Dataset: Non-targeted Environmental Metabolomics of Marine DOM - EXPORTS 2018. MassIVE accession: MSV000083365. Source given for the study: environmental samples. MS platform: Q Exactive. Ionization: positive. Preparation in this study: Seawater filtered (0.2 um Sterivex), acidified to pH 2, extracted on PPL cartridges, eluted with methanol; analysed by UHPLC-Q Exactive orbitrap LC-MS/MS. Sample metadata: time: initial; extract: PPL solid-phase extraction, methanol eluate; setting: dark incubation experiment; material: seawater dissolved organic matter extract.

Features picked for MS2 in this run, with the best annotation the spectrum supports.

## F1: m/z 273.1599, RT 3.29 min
(109.0650, 2)
(163.0753, 3)
(165.0667, 2)
(165.0910, 2)
(167.0707, 3)
(181.0858, 3)
(186.0919, 3)
(191.0705, 2)
(200.1070, 3)
(209.0812, 4)
(214.0853, 3)
(225.1018, 4) C14H13N2O+ (C2H8O lost)
(226.1104, 42) C14H14N2O+•
(227.1177, 10) C14H15N2O+ (C2H6O lost)
(228.1031, 5)
(240.1259, 49) C15H16N2O+•
(245.1298, 6)
(255.1125, 5)
(255.1494, 100) C16H19N2O+ (H2O lost)
(273.1602, 96) precursor
Ion formula C16H21N2O2+; adduct and structure open. (p = 1.00)

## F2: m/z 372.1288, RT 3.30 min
(87.0443, 2)
(89.0598, 100) C4H9O2+
(103.0391, 2)
(133.0860, 96) C6H13O3+
(177.1123, 27) C8H17O4+ (C8H5NO5 lost)
(221.1385, 4)
(239.1490, 7)
(245.1179, 2)
(273.1128, 4)
(283.1754, 6)
(291.0867, 3)
(291.1230, 4)
(309.0973, 3)
(309.1339, 3)
(319.0819, 2)
(319.1180, 6)
(327.2017, 77)
(336.1098, 2)
(337.0920, 5) C16H17O8+ (H2O + NH3 lost)
(337.1292, 9)
(354.1161, 3)
(355.0994, 3)
(355.1381, 3)
C16H22NO9+; most likely C16H18O9 as [M+NH4]+. No structure assigned. (p = 0.94)

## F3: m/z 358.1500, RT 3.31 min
(87.0442, 10) C4H7O2+
(89.0598, 53) C4H9O2+
(100.1122, 94)
(103.0391, 64) C4H7O3+
(114.0915, 100)
(133.0861, 37) C6H13O3+
(173.0963, 8) C12H13O+ (C4H11NO7 lost)
(177.1124, 9) C8H17O4+ (C8H7NO4 lost)
(187.1117, 9) C13H15O+ (C3H9NO7 lost)
(189.0906, 10) C12H13O2+ (C4H11NO6 lost)
(203.1066, 12) C13H15O2+ (C3H9NO6 lost)
(209.1652, 41)
(213.0911, 9) C14H13O2+ (C2H11NO6 lost)
(215.1073, 11) C14H15O2+ (C2H9NO6 lost)
(227.1760, 14)
(231.1021, 17) C14H15O3+ (C2H9NO5 lost)
(233.1170, 12) C14H17O3+ (C2H7NO5 lost)
(235.0970, 9) C13H15O4+ (C3H9NO4 lost)
(249.1136, 12)
(259.0967, 21) C15H15O4+ (CH9NO4 lost)
(261.1128, 9) C15H17O4+ (CH7NO4 lost)
(277.1073, 36) C15H17O5+ (CH7NO3 lost)
(287.0917, 20) C16H15O5+ (H9NO3 lost)
(294.0994, 10)
(295.0822, 12) C14H15O7+ (C2H9NO lost)
(295.1185, 31) C15H19O6+ (CH5NO2 lost)
(305.1020, 39) C16H17O6+ (2 H2O + NH3 lost)
(305.1374, 14)
(322.0941, 9)
(323.0757, 11)
(323.1130, 70) C16H19O7+ (H2O + NH3 lost)
(323.1490, 12)
(340.1004, 12)
(340.1395, 14) C16H22NO7+ (H2O lost)
(340.2584, 15)
(341.1235, 45) C16H21O8+ (NH3 lost)
Ion formula C16H24NO8+; adduct and structure open. (p = 1.00)

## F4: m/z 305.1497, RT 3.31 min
(107.0858, 2)
(121.0648, 2)
(131.0855, 2)
(145.1011, 2)
(157.1012, 2)
(173.0961, 2)
(199.1116, 2)
(245.1287, 30) C14H17N2O2+ (C2H4O2 lost)
(255.1128, 5) C15H15N2O2+ (CH6O2 lost)
(258.0998, 2)
(259.1066, 2)
(259.1510, 4)
(269.0551, 2)
(270.1052, 2)
(273.1235, 73) C15H17N2O3+ (CH4O lost)
(287.0657, 6)
(287.1013, 7)
(287.1404, 10)
(288.1228, 2)
(305.1509, 100) precursor
Ion formula C16H21N2O4+; adduct and structure open. (p = 1.00)

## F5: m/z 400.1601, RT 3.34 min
(159.0807, 17) C11H11O+
(161.0962, 15) C11H13O+
(187.1118, 16) C13H15O+
(201.0907, 17) C13H13O2+ (C5H13NO7 lost)
(213.0911, 15) C14H13O2+ (C4H13NO7 lost)
(215.1068, 16) C14H15O2+ (C4H11NO7 lost)
(227.1068, 16) C15H15O2+ (C3H11NO7 lost)
(229.0861, 16)
(229.1217, 22) C15H17O2+ (C3H9NO7 lost)
(231.1013, 28) C14H15O3+ (C4H11NO6 lost)
(255.1025, 26) C16H15O3+ (C2H11NO6 lost)
(257.1181, 17) C16H17O3+ (C2H9NO6 lost)
(259.0964, 17) C15H15O4+ (C3H11NO5 lost)
(273.1126, 32) C16H17O4+ (C2H9NO5 lost)
(275.1286, 17) C16H19O4+ (C2H7NO5 lost)
(283.0963, 22) C17H15O4+ (CH11NO5 lost)
(291.1234, 24) C16H19O5+ (C2H7NO4 lost)
(301.1071, 58) C17H17O5+ (CH9NO4 lost)
(301.1436, 27)
(303.1237, 15) C17H19O5+ (CH7NO4 lost)
(319.0814, 28) C16H15O7+ (C2H11NO2 lost)
(319.1182, 66) C17H19O6+ (CH7NO3 lost)
(319.1549, 16)
(329.1014, 36) C18H17O6+ (H9NO3 lost)
(329.1391, 24)
(336.1115, 22)
(337.0906, 21)
(337.1290, 43) C17H21O7+ (CH5NO2 lost)
(347.0759, 16)
(347.1134, 78) C18H19O7+ (2 H2O + NH3 lost)
(347.1498, 25)
(364.1048, 20)
(365.0860, 33)
(365.1238, 100) C18H21O8+ (H2O + NH3 lost)
(382.1494, 19) C18H24NO8+ (H2O lost)
(383.1345, 65) C18H23O9+ (NH3 lost)
C18H26NO9+; most likely C18H22O9 as [M+NH4]+. No structure assigned. (p = 0.98)
